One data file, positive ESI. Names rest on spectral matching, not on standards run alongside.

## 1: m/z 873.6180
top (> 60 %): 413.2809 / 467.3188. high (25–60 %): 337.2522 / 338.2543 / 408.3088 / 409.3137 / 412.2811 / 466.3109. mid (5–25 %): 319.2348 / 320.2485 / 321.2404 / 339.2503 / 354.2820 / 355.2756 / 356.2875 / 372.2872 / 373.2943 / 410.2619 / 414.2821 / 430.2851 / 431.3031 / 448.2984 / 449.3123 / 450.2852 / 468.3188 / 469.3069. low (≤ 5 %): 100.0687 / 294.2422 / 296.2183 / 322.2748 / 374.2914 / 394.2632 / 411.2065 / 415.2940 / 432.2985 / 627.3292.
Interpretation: Unassigned. tR 14.5 min.

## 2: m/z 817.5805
top (> 60 %): 355.2638 [C24H35O2+] / 356.2651 / 373.2733 [C24H37O3+]. high (25–60 %): 374.2797 / 391.2774. mid (5–25 %): 314.2165 / 337.2492 [C24H33O+] / 338.2462 / 357.2755 [C24H37O2+] / 375.2825 / 378.2666 / 392.2805 / 393.2915 / 800.5716 / 801.5601. low (≤ 5 %): 99.0401 / 107.0818 / 120.0638 / 157.0927 / 289.1082 / 313.0887 / 339.2594 / 351.2204 / 356.4241 / 371.2144 / 396.4616 / 398.2940 / 400.3516 / 404.2506 / 410.2340 / 412.2275 / 414.2607 / 416.1937 / 518.3018 / 691.6472 / 782.5606.
Interpretation: Composition C48H81O10+; not identified further. Class: Steroids and steroid derivatives. Estimated probability 1.00. tR 13.6 min.
Chance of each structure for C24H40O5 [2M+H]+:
- cholic acid, CC(CCC(=O)O)C1CCC2C3C(O)CC4CC(O)CCC4(C)C3CC(O)C12C 0.30
- something else 0.70

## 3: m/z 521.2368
top (> 60 %): 120.0794 [C8H10N+] / 261.1246. mid (5–25 %): 121.0822 / 262.1265. low (≤ 5 %): 103.0516 [C3H7N2O2+] / 114.0546 / 160.1122 / 170.0838 / 263.1310.
Interpretation: Composition C28H33N4O6+; not identified further. Class: Carboxylic acids and derivatives. Estimated probability 0.98. tR 6.8 min.

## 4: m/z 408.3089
top (> 60 %): 354.2787 [C24H36NO+ loss of 3 H2O]. high (25–60 %): 337.2531 [C24H33O+ loss of H9NO3]. mid (5–25 %): 100.0717 / 105.0691 [C8H9+] / 107.0835 [C8H11+] / 119.0841 [C9H11+] / 319.2417 [C24H31+ loss of H11NO4] / 338.2524 / 355.2794 / 372.2872 [C24H38NO2+ loss of 2 H2O]. low (≤ 5 %): 91.0508 / 109.0993 / 121.0994 / 131.0830 / 133.0996 / 143.0849 / 159.1146 / 295.2250 / 320.2448 / 339.2567 / 356.2834 / 373.2924.
Interpretation: Composition C24H42NO4+; not identified further. Class: Steroids and steroid derivatives. Estimated probability 1.00. tR 14.5 min.

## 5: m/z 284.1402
top (> 60 %): 130.0643 [C9H8N+]. mid (5–25 %): 103.0524 [C8H7+] / 131.0674 / 137.1074 / 267.1107. low (≤ 5 %): 111.0901 / 124.0760 / 128.0480 / 132.0769 [C4H10N3O2+].
Interpretation: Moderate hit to cyclo(L-Trp-L-Pro), O=C1NC(Cc2c[nH]c3ccccc23)C(=O)N2CCCC12; C16H17N3O2 as [M+H]+. The formula is firmer than the structure. Compound class: Carboxylic acids and derivatives. tR 8.6 min.

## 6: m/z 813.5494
top (> 60 %): 353.2463 [C24H33O2+] / 389.2675 [C24H37O4+]. high (25–60 %): 335.2346 [C24H31O+] / 354.2488 / 371.2564 [C24H35O3+] / 372.2611 / 390.2704. mid (5–25 %): 271.1693 [C18H23O2+] / 297.1866 / 317.2264 [C24H29+] / 318.2299 / 336.2413 / 355.2531 / 373.2618 / 391.2748 / 392.1694 / 407.2789 [C24H39O5+] / 796.5428 / 813.5496 [C48H77O10+ (precursor)]. low (≤ 5 %): 121.1023 / 253.1614 / 272.1696 / 273.1737 / 285.1852 / 286.1886 / 298.1853 / 311.1997 [C21H27O2+] / 312.2018 / 337.2411 / 408.2602 / 410.2519 / 795.5425 [C48H75O9+ loss of H2O] / 797.5388.
Interpretation: Composition C48H77O10+; not identified further. Class: Steroids and steroid derivatives. Estimated probability 1.00. tR 15.1 min.

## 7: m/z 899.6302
top (> 60 %): 414.2987 [C26H40NO3+] / 415.3011 / 432.3071 [C26H42NO4+] / 433.3130 / 451.3212. high (25–60 %): 416.3057 / 434.3172 / 450.3185 / 452.3257. mid (5–25 %): 321.2511 [C19H33N2O2+] / 339.2657 / 340.2727 / 341.2730 / 417.3004 [C26H41O4+] / 453.3298. low (≤ 5 %): 264.1637 / 266.1737 / 278.1664 / 280.1960 / 304.1929 / 318.2030 / 322.2628 / 323.2553 / 435.3218.
Interpretation: Composition C52H87N2O10+; not identified further. Class: Steroids and steroid derivatives. Estimated probability 1.00. tR 16.8 min.

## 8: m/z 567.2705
top (> 60 %): 130.0644 [C9H8N+] / 284.1404. mid (5–25 %): 131.0673 / 285.1415. low (≤ 5 %): 125.0706 / 132.0796.
Interpretation: Composition C32H35N6O4+; not identified further. Class: Carboxylic acids and derivatives. Estimated probability 1.00. tR 9.3 min.

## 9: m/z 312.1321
top (> 60 %): 266.1281 [C16H16N3O+ loss of CH2O2]. high (25–60 %): 295.0597 / 312.1321 [C17H18N3O3+ (precursor)]. mid (5–25 %): 140.0500 [C10H6N+] / 167.0605 [C11H7N2+] / 267.1309 / 296.0612. low (≤ 5 %): 168.0647 / 185.0682 / 268.1347 / 298.0468.
Interpretation: Likely formula C17H17N3O3 ([M+H]+, ion C17H18N3O3+). Estimated probability 0.99. tR 18.4 min.
Chance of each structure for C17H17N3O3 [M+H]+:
- CC(C)C(NC(=O)c1cc2c(cn1)[nH]c1ccccc12)C(=O)O 0.46
- something else 0.54

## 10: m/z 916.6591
top (> 60 %): 414.2976 / 415.3024 [C23H43O6+] / 451.3219. high (25–60 %): 416.3080 / 432.3127 / 433.3117 / 450.3208 [C26H44NO5+] / 452.3293 / 472.3009 / 901.6367. mid (5–25 %): 319.2401 / 322.2556 [C16H36NO5+] / 339.2563 / 340.2711 [C22H34N3+] / 341.2634 [C20H37O4+] / 417.3091 / 434.3152 / 467.3390 / 468.3496 / 469.3417 / 471.2675 / 488.2612 / 495.3154 / 506.2722 / 773.0045 / 900.6505 / 902.6378 [C51H88N3O10+ loss of CH2]. low (≤ 5 %): 109.0959 / 254.1575 / 321.2767 / 324.2473 / 409.0886 / 432.4495 / 453.3321 / 469.2094 / 470.2534.
Interpretation: Composition C52H90N3O10+; not identified further. This ion alone may not settle the call. Estimated probability 0.94. tR 16.9 min.

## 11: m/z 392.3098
top (> 60 %): 356.2933 [C24H38NO+ loss of 2 H2O]. high (25–60 %): 339.2663 [C24H35O+ loss of 2 H2O + NH3] / 357.2953. mid (5–25 %): 105.0671 / 107.0828 / 321.2562 [C24H33+ loss of H9NO3] / 340.2680. low (≤ 5 %): 93.0660 / 95.0811 / 100.0718 / 109.0997 [C8H13+] / 119.0816 / 121.0964 / 135.1175 / 297.2413 / 322.2629 / 358.2960.
Interpretation: Likely formula C24H41NO3 ([M+H]+, ion C24H42NO3+). Class: Steroids and steroid derivatives. Estimated probability 0.98. tR 17.6 min.
Chance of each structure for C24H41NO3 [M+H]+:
- CC(CCC(N)=O)C1CCC2C3CCC4CC(O)CCC4(C)C3CC(O)C12C 0.24
- CC(CCC(N)=O)C1CCC2C3C(O)CC4CC(O)CCC4(C)C3CCC12C 0.11
- CC(CCC(N)=O)C1CCC2C3CC(O)C4CC(O)CCC4(C)C3CCC12C (in silico) 0.04
- something else 0.61

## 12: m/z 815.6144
top (> 60 %): 408.3096 [C24H42NO4+] / 409.3126. high (25–60 %): 337.2514 [C24H33O+] / 338.2553 / 354.2786 [C24H36NO+] / 355.2832 [C21H39O4+] / 372.2856 [C24H38NO2+]. mid (5–25 %): 120.0631 [C4H10NO3+] / 319.2466 [C17H35O5+] / 320.2336 [C23H30N+] / 373.2921 [C21H41O5+] / 374.2971 / 390.2957 / 391.2995 / 394.2632 / 410.3123 / 412.2711 / 448.3126 / 466.3156 [C26H44NO6+] / 488.2903 / 815.6124 [C48H83N2O8+ (precursor)]. low (≤ 5 %): 293.2164 / 294.2162 / 295.2356 / 339.2557 / 354.1194 / 355.4284 / 356.2894 / 396.2654 [C29H34N+] / 406.1418 / 408.1067 / 409.1516 / 413.2543 / 414.2915 / 430.3006 / 533.2771.
Interpretation: Composition C48H83N2O8+; not identified further. Estimated probability 0.92. tR 14.5 min.

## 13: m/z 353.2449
top (> 60 %): 353.2458 [C24H33O2+ (precursor)]. high (25–60 %): 271.1695 [C18H23O2+ loss of C6H10] / 317.2247 [C24H29+ loss of 2 H2O] / 335.2371 [C24H31O+ loss of H2O]. mid (5–25 %): 105.0651 / 119.0826 / 128.0649 / 129.0682 [C10H9+] / 145.1031 / 272.1727 / 285.1844 [C19H25O2+ loss of C5H8] / 297.1845 [C20H25O2+ loss of C4H8] / 298.1863 / 311.1997 [C21H27O2+ loss of C3H6] / 318.2309 / 336.2445. low (≤ 5 %): 93.0565 / 95.0851 [C7H11+] / 117.0661 / 121.0959 / 131.0805 / 142.0778 / 143.0846 [C11H11+] / 144.0934 / 157.1017 [C12H13+] / 245.1465 / 253.1590 [C18H21O+] / 254.1618 / 275.1848 / 283.1683 [C19H23O2+ loss of C5H10] / 286.1892 / 291.2083 [C22H27+ loss of C2H6O2] / 293.1982 / 319.2290 / 337.2383 / 351.2063.
Interpretation: Composition C24H33O2+; not identified further. Estimated probability 0.97. tR 15.0 min.

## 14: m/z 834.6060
top (> 60 %): 355.2631 [C24H35O2+] / 356.2649 / 426.3197 [C24H44NO5+]. high (25–60 %): 373.2723 [C24H37O3+] / 374.2752 / 427.3224 / 818.5837. mid (5–25 %): 337.2513 [C24H33O+] / 357.2683 / 391.2847 [C24H39O4+] / 428.3257 / 800.5732 / 817.5781 [C48H81O10+ loss of NH3] / 819.5870. low (≤ 5 %): 319.2393 / 338.2559 / 375.2776 / 392.2853 / 799.5601 / 801.5866 / 820.5853.
Interpretation: Composition C48H84NO10+; not identified further. Class: Steroids and steroid derivatives. Estimated probability 0.97. tR 16.5 min.

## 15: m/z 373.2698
top (> 60 %): 355.2588 [C24H35O2+ loss of H2O] / 373.2679 [C24H37O3+ (precursor)]. high (25–60 %): 356.2648. mid (5–25 %): 105.0683 [C8H9+] / 107.0851 [C8H11+] / 117.0711 [C9H9+] / 131.0816 / 145.0981 / 336.2896 / 337.2420 / 354.2636. low (≤ 5 %): 92.0548 / 93.0623 / 103.0565 / 106.0765 / 109.0913 / 119.0814 / 121.0970 / 132.0877 / 141.0728 / 142.0362 / 156.0766 / 255.0998 / 260.1230 / 283.2227 / 288.2771 / 296.2167 / 312.1796 / 320.2422 / 326.0936 / 329.1529 / 338.2673 / 339.2121 / 343.2494 / 353.2788 / 357.2484.
Interpretation: Composition C24H37O3+; not identified further. Class: Steroids and steroid derivatives. Estimated probability 0.95. tR 16.4 min.

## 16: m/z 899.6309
top (> 60 %): 415.3024 [C23H43O6+] / 450.3203 [C26H44NO5+] / 451.3230. high (25–60 %): 414.2982 [C26H40NO3+] / 416.3013 / 452.3247. mid (5–25 %): 321.2577 [C24H33+] / 322.2629 / 339.2671 [C24H35O+] / 340.2709 / 432.3105 [C26H42NO4+] / 433.3121 / 434.3160 / 453.3250. low (≤ 5 %): 304.1902 / 306.1989 / 323.2575 / 341.2694 / 417.3093.
Interpretation: Composition C52H87N2O10+; not identified further. Class: Steroids and steroid derivatives. Estimated probability 1.00. tR 17.3 min.

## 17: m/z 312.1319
top (> 60 %): 312.1336 [C17H18N3O3+ (precursor)]. high (25–60 %): 295.1076 [C17H15N2O3+ loss of NH3]. mid (5–25 %): 91.0525 [C7H7+] / 94.0655 [C6H8N+] / 296.1131 / 310.1627. low (≤ 5 %): 93.0636 / 100.0401 / 106.0660 [C7H8N+] / 108.0756 / 109.0706 / 110.0572 / 117.0630 / 118.0645 [C8H8N+] / 121.0622 / 123.0840 / 128.0564 / 129.0697 [C10H9+] / 130.0603 [C4H8N3O2+] / 133.0695 / 135.1212 / 144.0693 / 155.0665 / 156.0796 [C11H10N+] / 171.0875 / 180.0864 / 257.1100 / 264.1503 / 267.1326 / 268.1143 / 269.1294 [C16H17N2O2+ loss of HNCO] / 275.1795 / 276.1961 / 284.1259 / 294.0977 / 300.0213.
Interpretation: Tentative composition C17H18N3O3+. Estimated probability 0.60. tR 11.5 min.

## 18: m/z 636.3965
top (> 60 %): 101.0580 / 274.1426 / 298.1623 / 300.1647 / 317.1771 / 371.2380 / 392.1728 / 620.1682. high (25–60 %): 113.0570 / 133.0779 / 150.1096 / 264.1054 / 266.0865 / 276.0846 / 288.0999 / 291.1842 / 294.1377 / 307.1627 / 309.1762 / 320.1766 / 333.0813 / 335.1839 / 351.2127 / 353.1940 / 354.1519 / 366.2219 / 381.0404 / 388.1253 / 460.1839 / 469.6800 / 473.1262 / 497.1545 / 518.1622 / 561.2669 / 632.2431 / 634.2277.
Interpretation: No annotation. tR 10.6 min.

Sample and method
Species: Bacillus axarquiensis
Acquired on: micrOTOF-Q II
Material: bacterial culture extract
Insecticidal activity class: C
Method: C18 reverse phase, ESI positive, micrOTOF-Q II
Medium: A1 liquid medium
Extract: ethyl acetate
Data set: Dataset Creation from GNPS Molcular Networking
Repository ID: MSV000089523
